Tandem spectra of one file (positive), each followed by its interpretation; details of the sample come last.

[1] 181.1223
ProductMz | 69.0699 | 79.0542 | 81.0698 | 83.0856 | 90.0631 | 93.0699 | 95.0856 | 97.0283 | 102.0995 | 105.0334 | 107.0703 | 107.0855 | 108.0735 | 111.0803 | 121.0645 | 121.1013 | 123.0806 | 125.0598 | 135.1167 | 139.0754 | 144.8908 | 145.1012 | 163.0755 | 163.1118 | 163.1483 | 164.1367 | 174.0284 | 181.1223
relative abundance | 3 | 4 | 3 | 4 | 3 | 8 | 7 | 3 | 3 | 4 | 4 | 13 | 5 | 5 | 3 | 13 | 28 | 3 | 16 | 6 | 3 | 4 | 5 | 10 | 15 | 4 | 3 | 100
annotation | C5H9+ | C6H7+ | C6H9+ | C6H11+ loss of C5H6O2 | - | C7H9+ loss of C4H8O2 | C7H11+ loss of C4H6O2 | C5H5O2+ loss of C6H12 | - | - | - | C8H11+ loss of C3H6O2 | - | C7H11O+ loss of C4H6O | C8H9O+ loss of C3H8O | C9H13+ loss of C2H4O2 | C8H11O+ loss of C3H6O | C7H9O2+ loss of C4H8 | C10H15+ loss of CH2O2 | C8H11O2+ loss of C3H6 | - | C11H13+ loss of 2 H2O | - | C11H15O+ loss of H2O | - | - | - | precursor
Best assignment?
Ion formula C11H17O2+; adduct and structure open. It comes off at 20.0 min.
Candidates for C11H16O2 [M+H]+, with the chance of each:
  Dihydroactinidiolide, CC1(C)CCCC2(C)OC(=O)C=C12 0.09
  CC1=C(C)C2(C)CC(=O)OC2(C)C1 0.04
  something else 0.87

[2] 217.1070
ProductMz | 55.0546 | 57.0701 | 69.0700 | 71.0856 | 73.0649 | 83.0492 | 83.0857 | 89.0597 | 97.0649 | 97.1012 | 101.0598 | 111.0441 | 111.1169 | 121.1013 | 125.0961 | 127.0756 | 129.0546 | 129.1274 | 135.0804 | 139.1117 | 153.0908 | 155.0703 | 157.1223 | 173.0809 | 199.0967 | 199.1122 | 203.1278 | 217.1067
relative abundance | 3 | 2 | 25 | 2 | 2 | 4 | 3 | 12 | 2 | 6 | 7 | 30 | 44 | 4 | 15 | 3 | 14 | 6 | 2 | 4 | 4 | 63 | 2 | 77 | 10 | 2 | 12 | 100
annotation | C4H7+ | - | C5H9+ | - | - | C5H7O+ | C6H11+ | C4H9O2+ | - | C7H13+ | C5H9O2+ | C6H7O2+ | C8H15+ | C9H13+ loss of CH4O5 | C8H13O+ loss of C2H4O4 | - | C6H9O3+ loss of C4H8O2 | C8H17O+ loss of C2O4 | - | C9H15O+ loss of CH2O4 | C9H13O2+ loss of CH2O2 + H2O | C8H11O3+ loss of C2H6O2 | - | C8H13O4+ loss of C2H4O | C10H15O4+ loss of H2O | - | - | precursor
Annotation?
Ion formula probably C10H17O5+. It comes off at 20.1 min.

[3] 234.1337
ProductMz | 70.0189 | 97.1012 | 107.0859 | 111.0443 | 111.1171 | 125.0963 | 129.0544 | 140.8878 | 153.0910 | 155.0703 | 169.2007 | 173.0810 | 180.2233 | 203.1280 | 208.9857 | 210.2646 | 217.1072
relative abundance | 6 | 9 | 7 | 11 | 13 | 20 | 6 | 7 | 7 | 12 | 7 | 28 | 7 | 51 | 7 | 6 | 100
annotation | - | C7H13+ | C8H11+ | C6H7O2+ | C8H15+ | C8H13O+ | C6H9O3+ | - | C9H13O2+ loss of CH7NO3 | C8H11O3+ loss of C2H9NO2 | - | C8H13O4+ loss of C2H7NO | - | - | - | - | C10H17O5+ loss of NH3
What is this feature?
Ion C10H20NO5+, likely [M+NH4]+ of C10H16O5; structure open. It comes off at 20.4 min.
Candidates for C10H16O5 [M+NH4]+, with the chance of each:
  Lactone G (AA-DEG), O=C1CCCCC(=O)OCCOCCO1 0.19
  CC1OC2OC3C(C)OC(C)OC3C2O1 0.05
  1,2,3-trioxacyclotridecane-4,13-dione, O=C1CCCCCCCCC(=O)OOO1 0.04
  CC1OC2OC(C)C3OC(C)OC3C2O1 0.04
  something else 0.68

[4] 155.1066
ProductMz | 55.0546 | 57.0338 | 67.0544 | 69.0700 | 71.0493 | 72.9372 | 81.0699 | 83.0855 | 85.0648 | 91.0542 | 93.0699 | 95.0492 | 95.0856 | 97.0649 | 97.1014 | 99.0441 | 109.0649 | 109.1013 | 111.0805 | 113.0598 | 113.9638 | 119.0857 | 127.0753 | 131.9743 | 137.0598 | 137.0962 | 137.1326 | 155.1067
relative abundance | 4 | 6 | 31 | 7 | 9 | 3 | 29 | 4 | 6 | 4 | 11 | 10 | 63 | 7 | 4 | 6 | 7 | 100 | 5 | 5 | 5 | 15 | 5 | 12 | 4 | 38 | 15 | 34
annotation | - | C3H5O+ loss of C6H10O | C5H7+ loss of C4H8O2 | C5H9+ loss of C4H6O2 | C4H7O+ loss of C5H8O | - | C6H9+ loss of C3H6O2 | - | C5H9O+ loss of C4H6O | - | C7H9+ loss of C2H6O2 | C6H7O+ loss of C3H8O | C7H11+ loss of C2H4O2 | C6H9O+ loss of C3H6O | - | C5H7O2+ loss of C4H8 | C7H9O+ loss of C2H6O | C8H13+ loss of CH2O2 | C7H11O+ loss of C2H4O | C6H9O2+ loss of C3H6 | - | C9H11+ loss of 2 H2O | C7H11O2+ loss of C2H4 | - | - | C9H13O+ loss of H2O | - | precursor
Identity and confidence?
Ion C9H15O2+, likely [M+H]+ of C9H14O2; structure open. It comes off at 20.4 min.
Candidates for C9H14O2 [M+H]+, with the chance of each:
  5-pent-1-enyloxolan-2-one, CCCC=CC1CCC(=O)O1 0.18
  something else 0.82

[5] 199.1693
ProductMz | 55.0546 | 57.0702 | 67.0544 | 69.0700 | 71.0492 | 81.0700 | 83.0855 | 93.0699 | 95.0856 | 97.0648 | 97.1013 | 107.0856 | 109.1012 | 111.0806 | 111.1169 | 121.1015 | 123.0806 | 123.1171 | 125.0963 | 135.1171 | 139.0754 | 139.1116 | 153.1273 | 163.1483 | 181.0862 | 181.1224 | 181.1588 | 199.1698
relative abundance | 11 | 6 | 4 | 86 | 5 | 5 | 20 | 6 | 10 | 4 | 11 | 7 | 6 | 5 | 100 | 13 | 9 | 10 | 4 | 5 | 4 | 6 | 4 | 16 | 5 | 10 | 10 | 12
annotation | C4H7+ | C4H9+ | C5H7+ | C5H9+ | C4H7O+ | C6H9+ | C6H11+ | C7H9+ | C7H11+ | C6H9O+ | C7H13+ | C8H11+ loss of C4H12O2 | C8H13+ loss of C4H10O2 | C7H11O+ loss of C5H12O | C8H15+ loss of C4H8O2 | C9H13+ loss of C3H10O2 | - | C9H15+ loss of C3H8O2 | C8H13O+ loss of C4H10O | C10H15+ loss of C2H8O2 | - | C9H15O+ loss of C3H8O | - | C12H19+ loss of 2 H2O | - | - | C12H21O+ loss of H2O | precursor
Identity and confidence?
Ion C12H23O2+, likely [M+H]+ of C12H22O2; structure open. It comes off at 20.0 min.

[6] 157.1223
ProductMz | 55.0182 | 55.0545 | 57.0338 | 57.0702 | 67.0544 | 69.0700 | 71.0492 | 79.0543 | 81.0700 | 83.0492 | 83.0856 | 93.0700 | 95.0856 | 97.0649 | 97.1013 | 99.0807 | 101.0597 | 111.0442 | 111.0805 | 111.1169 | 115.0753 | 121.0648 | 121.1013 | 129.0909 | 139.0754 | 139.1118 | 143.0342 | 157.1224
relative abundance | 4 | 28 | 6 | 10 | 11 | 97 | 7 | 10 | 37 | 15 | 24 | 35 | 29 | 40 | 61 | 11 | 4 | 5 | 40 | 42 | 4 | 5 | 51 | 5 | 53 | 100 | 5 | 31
annotation | - | C4H7+ | C3H5O+ | C4H9+ | C5H7+ loss of C4H10O2 | C5H9+ loss of C4H8O2 | C4H7O+ loss of C5H10O | C6H7+ loss of C3H10O2 | C6H9+ loss of C3H8O2 | C5H7O+ loss of C4H10O | C6H11+ loss of C3H6O2 | C7H9+ loss of C2H8O2 | C7H11+ loss of C2H6O2 | C6H9O+ loss of C3H8O | C7H13+ loss of C2H4O2 | C6H11O+ loss of C3H6O | - | - | C7H11O+ loss of C2H6O | C8H15+ loss of CH2O2 | - | - | C9H13+ loss of 2 H2O | C7H13O2+ loss of C2H4 | - | C9H15O+ loss of H2O | - | precursor
Identity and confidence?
Ion C9H17O2+, likely [M+H]+ of C9H16O2; structure open. It comes off at 20.1 min.
Candidates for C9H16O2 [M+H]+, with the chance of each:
  Delta-nonalactone, CCCCC1CCCC(=O)O1 0.10
  Allyl hexanoate, C=CCOC(=O)CCCCC 0.08
  Hept-trans-2-en-1-yl acetate, CCCCC=CCOC(C)=O 0.06
  8-ethyloxocan-2-one, CCC1CCCCCC(=O)O1 0.06
  -Nonanolactone, CCCCCC1CCC(=O)O1 0.05
  something else 0.65

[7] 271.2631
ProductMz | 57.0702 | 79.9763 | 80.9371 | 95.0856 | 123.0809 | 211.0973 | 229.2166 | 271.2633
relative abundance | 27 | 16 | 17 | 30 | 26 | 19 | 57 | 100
annotation | C4H9+ | - | - | C7H11+ | - | - | C14H29O2+ loss of C3H6 | precursor
What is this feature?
Ion C17H35O2+, likely [M+H]+ of C17H34O2; structure open. It comes off at 20.3 min.
Candidates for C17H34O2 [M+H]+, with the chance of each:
  Isopropyl myristate, CCCCCCCCCCCCCC(=O)OC(C)C 0.49
  Propyl tetradecanoate, CCCCCCCCCCCCCC(=O)OCCC 0.05
  something else 0.46

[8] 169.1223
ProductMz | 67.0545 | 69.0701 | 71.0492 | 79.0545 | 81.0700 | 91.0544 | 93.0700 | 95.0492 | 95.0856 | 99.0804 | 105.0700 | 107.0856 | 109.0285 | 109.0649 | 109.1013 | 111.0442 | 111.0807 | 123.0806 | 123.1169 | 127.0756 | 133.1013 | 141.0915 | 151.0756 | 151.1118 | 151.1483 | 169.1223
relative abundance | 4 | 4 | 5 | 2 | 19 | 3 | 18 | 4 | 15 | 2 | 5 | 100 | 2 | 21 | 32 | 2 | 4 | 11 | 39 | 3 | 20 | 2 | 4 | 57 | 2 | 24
annotation | - | - | C4H7O+ loss of C6H10O | - | C6H9+ loss of C4H8O2 | - | C7H9+ loss of C3H8O2 | C6H7O+ loss of C4H10O | C7H11+ loss of C3H6O2 | - | C8H9+ loss of C2H8O2 | C8H11+ loss of C2H6O2 | - | C7H9O+ loss of C3H8O | C8H13+ loss of C2H4O2 | - | C7H11O+ loss of C3H6O | C8H11O+ loss of C2H6O | C9H15+ loss of CH2O2 | - | C10H13+ loss of 2 H2O | - | - | C10H15O+ loss of H2O | - | precursor
What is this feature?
Ion formula C10H17O2+; adduct and structure open. It comes off at 20.2 min.

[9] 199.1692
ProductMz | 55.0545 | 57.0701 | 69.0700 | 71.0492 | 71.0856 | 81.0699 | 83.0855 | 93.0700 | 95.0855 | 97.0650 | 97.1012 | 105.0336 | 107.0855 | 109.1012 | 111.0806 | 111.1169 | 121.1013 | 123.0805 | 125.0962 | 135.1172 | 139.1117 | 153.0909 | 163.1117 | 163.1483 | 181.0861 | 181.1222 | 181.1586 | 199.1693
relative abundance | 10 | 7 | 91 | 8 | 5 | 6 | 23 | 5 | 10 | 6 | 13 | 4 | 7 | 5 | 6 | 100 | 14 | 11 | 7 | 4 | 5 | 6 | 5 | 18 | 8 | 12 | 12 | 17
annotation | C4H7+ | C4H9+ | C5H9+ | C4H7O+ | C5H11+ | C6H9+ | C6H11+ | C7H9+ | C7H11+ | C6H9O+ | C7H13+ | - | C8H11+ loss of C4H12O2 | C8H13+ loss of C4H10O2 | C7H11O+ loss of C5H12O | C8H15+ loss of C4H8O2 | C9H13+ loss of C3H10O2 | - | C8H13O+ loss of C4H10O | C10H15+ loss of C2H8O2 | C9H15O+ loss of C3H8O | - | - | C12H19+ loss of 2 H2O | - | - | C12H21O+ loss of H2O | precursor
Best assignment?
Ion C12H23O2+, likely [M+H]+ of C12H22O2; structure open. It comes off at 20.4 min.

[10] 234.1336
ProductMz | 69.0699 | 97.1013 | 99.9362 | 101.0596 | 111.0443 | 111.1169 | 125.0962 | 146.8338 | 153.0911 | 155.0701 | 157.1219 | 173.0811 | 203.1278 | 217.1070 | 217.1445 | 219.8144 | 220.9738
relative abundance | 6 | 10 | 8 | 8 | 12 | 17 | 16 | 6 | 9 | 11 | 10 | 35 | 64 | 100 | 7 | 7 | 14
annotation | C5H9+ | C7H13+ | - | C5H9O2+ | C6H7O2+ | C8H15+ | C8H13O+ | - | C9H13O2+ loss of CH7NO3 | C8H11O3+ loss of C2H9NO2 | C9H17O2+ loss of CH3NO3 | C8H13O4+ loss of C2H7NO | - | C10H17O5+ loss of NH3 | - | - | -
What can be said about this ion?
Ion C10H20NO5+, likely [M+NH4]+ of C10H16O5; structure open. It comes off at 20.0 min.
Candidates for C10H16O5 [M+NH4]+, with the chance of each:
  Lactone G (AA-DEG), O=C1CCCCC(=O)OCCOCCO1 0.19
  CC1OC2OC3C(C)OC(C)OC3C2O1 0.05
  1,2,3-trioxacyclotridecane-4,13-dione, O=C1CCCCCCCCC(=O)OOO1 0.04
  CC1OC2OC(C)C3OC(C)OC3C2O1 0.04
  something else 0.68

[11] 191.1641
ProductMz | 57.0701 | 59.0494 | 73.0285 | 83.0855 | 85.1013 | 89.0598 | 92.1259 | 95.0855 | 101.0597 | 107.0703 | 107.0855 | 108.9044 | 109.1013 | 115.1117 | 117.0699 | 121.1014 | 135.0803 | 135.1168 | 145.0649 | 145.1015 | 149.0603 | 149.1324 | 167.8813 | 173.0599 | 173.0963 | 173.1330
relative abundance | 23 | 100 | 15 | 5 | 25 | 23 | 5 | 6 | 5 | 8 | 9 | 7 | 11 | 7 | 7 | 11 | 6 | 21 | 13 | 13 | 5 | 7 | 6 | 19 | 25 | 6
annotation | C4H9+ | C3H7O+ | C3H5O2+ | C6H11+ | C6H13+ | C4H9O2+ | - | C7H11+ loss of C3H12O3 | C5H9O2+ loss of C5H14O | C4H11O3+ loss of C6H12 | C8H11+ loss of C2H12O3 | - | C8H13+ loss of C2H10O3 | C7H15O+ loss of C3H8O2 | - | C9H13+ loss of CH10O3 | - | - | - | - | - | - | - | - | - | -
Which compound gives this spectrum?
Ion C10H23O3+, likely [M+H]+ of C10H22O3; structure open. It comes off at 20.1 min.

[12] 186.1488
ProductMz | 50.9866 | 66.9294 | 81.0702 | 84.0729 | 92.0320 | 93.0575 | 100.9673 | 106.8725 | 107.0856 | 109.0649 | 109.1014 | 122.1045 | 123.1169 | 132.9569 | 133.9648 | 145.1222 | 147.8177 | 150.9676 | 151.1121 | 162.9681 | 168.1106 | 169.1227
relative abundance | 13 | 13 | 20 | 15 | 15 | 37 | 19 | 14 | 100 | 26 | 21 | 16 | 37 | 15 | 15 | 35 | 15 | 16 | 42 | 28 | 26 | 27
annotation | - | - | C6H9+ | - | - | - | - | - | C8H11+ loss of C2H9NO2 | C7H9O+ loss of C3H11NO | C8H13+ loss of C2H7NO2 | - | C9H15+ loss of CH5NO2 | - | - | C8H17O2+ loss of C2H3N | - | - | C10H15O+ loss of H2O + NH3 | - | - | C10H17O2+ loss of NH3
Best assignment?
Ion formula C10H20NO2+; adduct and structure open. It comes off at 20.3 min.

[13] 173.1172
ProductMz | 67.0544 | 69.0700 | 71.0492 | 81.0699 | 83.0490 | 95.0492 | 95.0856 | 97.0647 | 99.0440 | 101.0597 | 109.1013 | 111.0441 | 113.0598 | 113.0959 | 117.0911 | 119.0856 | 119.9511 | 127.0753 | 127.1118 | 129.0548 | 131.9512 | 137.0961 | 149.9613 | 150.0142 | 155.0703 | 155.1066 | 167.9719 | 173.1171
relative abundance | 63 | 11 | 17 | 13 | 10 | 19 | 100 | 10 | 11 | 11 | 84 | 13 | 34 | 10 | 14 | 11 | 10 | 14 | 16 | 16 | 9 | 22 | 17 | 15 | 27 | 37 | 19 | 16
annotation | C5H7+ | C5H9+ | C4H7O+ | C6H9+ loss of C3H8O3 | C5H7O+ loss of C4H10O2 | C6H7O+ loss of C3H10O2 | C7H11+ loss of C2H6O3 | C6H9O+ loss of C3H8O2 | C5H7O2+ loss of C4H10O | C5H9O2+ loss of C4H8O | C8H13+ loss of CH2O2 + H2O | C6H7O2+ loss of C3H10O | C6H9O2+ loss of C3H8O | C7H13O+ loss of C2H4O2 | C6H13O2+ loss of C3H4O | C9H11+ loss of 3 H2O | - | C7H11O2+ loss of C2H6O | C8H15O+ loss of CH2O2 | C6H9O3+ loss of C3H8 | - | C9H13O+ loss of 2 H2O | - | - | - | C9H15O2+ loss of H2O | - | precursor
Best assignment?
Ion C9H17O3+, likely [M+H]+ of C9H16O3; structure open. It comes off at 20.3 min.

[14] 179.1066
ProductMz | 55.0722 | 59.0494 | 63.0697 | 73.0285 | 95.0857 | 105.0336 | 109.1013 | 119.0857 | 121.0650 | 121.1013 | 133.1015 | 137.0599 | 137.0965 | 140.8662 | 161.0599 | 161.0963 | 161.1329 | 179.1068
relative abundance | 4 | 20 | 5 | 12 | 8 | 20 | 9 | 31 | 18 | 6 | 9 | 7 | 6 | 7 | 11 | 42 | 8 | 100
annotation | - | C3H7O+ | - | C3H5O2+ | C7H11+ loss of C4H4O2 | C7H5O+ loss of C4H10O | C8H13+ loss of C3H2O2 | C9H11+ loss of C2H4O2 | C8H9O+ loss of C3H6O | C9H13+ loss of C2H2O2 | C10H13+ loss of CH2O2 | C8H9O2+ loss of C3H6 | C9H13O+ loss of C2H2O | - | - | C11H13O+ loss of H2O | - | precursor
Annotation?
Ion formula C11H15O2+; adduct and structure open. It comes off at 20.3 min.

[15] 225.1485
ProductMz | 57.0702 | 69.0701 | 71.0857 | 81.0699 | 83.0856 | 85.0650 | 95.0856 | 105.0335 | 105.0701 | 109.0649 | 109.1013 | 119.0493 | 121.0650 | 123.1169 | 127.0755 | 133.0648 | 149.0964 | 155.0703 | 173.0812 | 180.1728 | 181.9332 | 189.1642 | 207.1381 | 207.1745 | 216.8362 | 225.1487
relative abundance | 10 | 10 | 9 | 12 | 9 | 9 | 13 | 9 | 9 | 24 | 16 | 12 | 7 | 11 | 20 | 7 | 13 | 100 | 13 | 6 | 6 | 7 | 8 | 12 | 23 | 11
annotation | C4H9+ | C5H9+ | C5H11+ | C6H9+ | C6H11+ | C5H9O+ | C7H11+ | C7H5O+ | C8H9+ | C7H9O+ | C8H13+ | C8H7O+ | C8H9O+ | C9H15+ | C7H11O2+ loss of C6H10O | - | C10H13O+ loss of C3H8O2 | C8H11O3+ loss of C5H10 | - | - | - | - | C13H19O2+ loss of H2O | - | - | precursor
Identity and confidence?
Ion formula C13H21O3+; adduct and structure open. It comes off at 20.1 min.

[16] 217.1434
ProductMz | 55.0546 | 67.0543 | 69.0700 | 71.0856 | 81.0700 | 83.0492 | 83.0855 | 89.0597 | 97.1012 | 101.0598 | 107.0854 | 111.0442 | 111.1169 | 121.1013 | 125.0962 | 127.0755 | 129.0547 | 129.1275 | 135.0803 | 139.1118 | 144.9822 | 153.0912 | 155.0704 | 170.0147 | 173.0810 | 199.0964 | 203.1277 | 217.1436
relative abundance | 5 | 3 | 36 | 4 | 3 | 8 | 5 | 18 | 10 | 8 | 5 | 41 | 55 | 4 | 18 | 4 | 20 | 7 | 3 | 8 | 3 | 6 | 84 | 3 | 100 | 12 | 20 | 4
annotation | C4H7+ | - | C5H9+ | C5H11+ | - | C5H7O+ | C6H11+ | C4H9O2+ | C7H13+ | C5H9O2+ | C8H11+ | C6H7O2+ | C8H15+ | C9H13+ loss of C2H8O4 | C8H13O+ loss of C3H8O3 | C7H11O2+ loss of C4H10O2 | C6H9O3+ loss of C5H12O | C8H17O+ loss of C3H4O3 | - | C9H15O+ loss of C2H6O3 | - | C9H13O2+ loss of C2H8O2 | C8H11O3+ loss of C3H10O | - | C8H13O4+ loss of C3H8 | - | C10H19O4+ loss of CH2 | precursor
What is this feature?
Ion C11H21O4+, likely [M+H]+ of C11H20O4; structure open. It comes off at 20.2 min.

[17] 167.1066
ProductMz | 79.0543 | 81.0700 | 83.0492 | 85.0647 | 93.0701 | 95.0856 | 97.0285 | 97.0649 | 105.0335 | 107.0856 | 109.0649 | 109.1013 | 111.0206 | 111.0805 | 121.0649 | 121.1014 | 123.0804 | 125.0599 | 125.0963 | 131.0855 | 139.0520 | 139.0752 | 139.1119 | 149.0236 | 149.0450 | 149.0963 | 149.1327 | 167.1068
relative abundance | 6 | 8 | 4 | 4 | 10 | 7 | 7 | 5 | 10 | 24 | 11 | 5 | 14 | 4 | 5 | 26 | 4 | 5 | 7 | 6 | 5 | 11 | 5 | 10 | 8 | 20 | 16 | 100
annotation | C6H7+ loss of C4H8O2 | C6H9+ loss of C4H6O2 | C5H7O+ loss of C5H8O | C5H9O+ loss of C5H6O | C7H9+ loss of C3H6O2 | C7H11+ loss of C3H4O2 | C5H5O2+ loss of C5H10 | C6H9O+ loss of C4H6O | C7H5O+ loss of C3H10O | C8H11+ loss of C2H4O2 | C7H9O+ loss of C3H6O | C8H13+ loss of C2H2O2 | - | C7H11O+ loss of C3H4O | C8H9O+ loss of C2H6O | C9H13+ loss of CH2O2 | C8H11O+ loss of C2H4O | C7H9O2+ loss of C3H6 | C8H13O+ loss of C2H2O | C10H11+ loss of 2 H2O | - | C8H11O2+ loss of C2H4 | C9H15O+ loss of CO | - | - | C10H13O+ loss of H2O | - | precursor
Identity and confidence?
Ion formula C10H15O2+; adduct and structure open. Possibly formed in the source. It comes off at 20.1 min.

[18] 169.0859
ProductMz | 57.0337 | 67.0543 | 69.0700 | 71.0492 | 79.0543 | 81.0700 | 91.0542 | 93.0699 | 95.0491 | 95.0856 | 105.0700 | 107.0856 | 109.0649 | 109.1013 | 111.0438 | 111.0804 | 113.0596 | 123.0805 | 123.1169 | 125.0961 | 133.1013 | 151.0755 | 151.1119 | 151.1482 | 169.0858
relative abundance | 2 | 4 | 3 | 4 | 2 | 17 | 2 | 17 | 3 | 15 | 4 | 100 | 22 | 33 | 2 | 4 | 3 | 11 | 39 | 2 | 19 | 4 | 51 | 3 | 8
annotation | - | C5H7+ | - | - | - | C6H9+ loss of C3H4O3 | - | C7H9+ loss of C2H4O3 | - | C7H11+ loss of C2H2O3 | C8H9+ loss of CH2O2 + H2O | C8H11+ loss of CH2O3 | C7H9O+ loss of C2H4O2 | - | - | - | - | C8H11O+ loss of CH2O2 | - | - | - | - | - | - | precursor
What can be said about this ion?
Ion C9H13O3+, likely [M+H]+ of C9H12O3; structure open. It comes off at 20.2 min.

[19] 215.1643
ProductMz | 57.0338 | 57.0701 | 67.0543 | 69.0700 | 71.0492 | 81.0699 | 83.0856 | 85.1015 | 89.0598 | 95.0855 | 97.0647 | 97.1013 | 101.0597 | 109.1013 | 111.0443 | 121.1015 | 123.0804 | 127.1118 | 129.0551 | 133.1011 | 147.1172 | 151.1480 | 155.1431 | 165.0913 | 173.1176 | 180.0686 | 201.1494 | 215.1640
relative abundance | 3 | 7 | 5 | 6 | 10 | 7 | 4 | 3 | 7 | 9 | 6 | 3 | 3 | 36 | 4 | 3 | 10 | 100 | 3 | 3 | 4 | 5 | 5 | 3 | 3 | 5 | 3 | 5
annotation | - | C4H9+ | C5H7+ | C5H9+ | C4H7O+ | C6H9+ | - | - | - | C7H11+ | C6H9O+ | - | - | C8H13+ | - | - | - | C8H15O+ loss of C4H8O2 | - | - | C11H15+ loss of CH8O3 | C11H19+ loss of CH2O2 + H2O | C10H19O+ loss of C2H4O2 | - | - | - | - | precursor
Annotation?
Ion C12H23O3+, likely [M+H]+ of C12H22O3; structure open. It comes off at 20.2 min.

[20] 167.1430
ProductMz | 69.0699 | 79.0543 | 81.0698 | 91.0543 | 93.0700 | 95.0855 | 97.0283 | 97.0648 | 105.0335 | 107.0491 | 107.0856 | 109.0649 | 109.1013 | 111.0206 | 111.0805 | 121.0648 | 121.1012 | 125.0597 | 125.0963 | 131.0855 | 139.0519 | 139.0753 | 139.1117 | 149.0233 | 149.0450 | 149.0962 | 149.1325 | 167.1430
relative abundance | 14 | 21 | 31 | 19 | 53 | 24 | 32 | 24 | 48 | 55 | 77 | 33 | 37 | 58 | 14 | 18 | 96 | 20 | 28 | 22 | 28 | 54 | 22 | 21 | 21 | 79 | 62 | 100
annotation | C5H9+ loss of C6H10O | C6H7+ loss of C5H12O | C6H9+ loss of C5H10O | C7H7+ loss of C4H12O | C7H9+ loss of C4H10O | C7H11+ loss of C4H8O | - | C6H9O+ loss of C5H10 | - | - | C8H11+ loss of C3H8O | C7H9O+ loss of C4H10 | C8H13+ loss of C3H6O | - | C7H11O+ loss of C4H8 | - | C9H13+ loss of C2H6O | - | C8H13O+ loss of C3H6 | - | - | - | C9H15O+ loss of C2H4 | - | - | - | C11H17+ loss of H2O | precursor
Identity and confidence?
Ion formula C11H19O+; adduct and structure open. It comes off at 20.0 min.

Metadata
Acquired on: Q Exactive HF
Method: positive mode LC-MS/MS, Q Exactive HF
Run type: blank
Data set: DOM Interlab-LCMS 2021 - Lab24
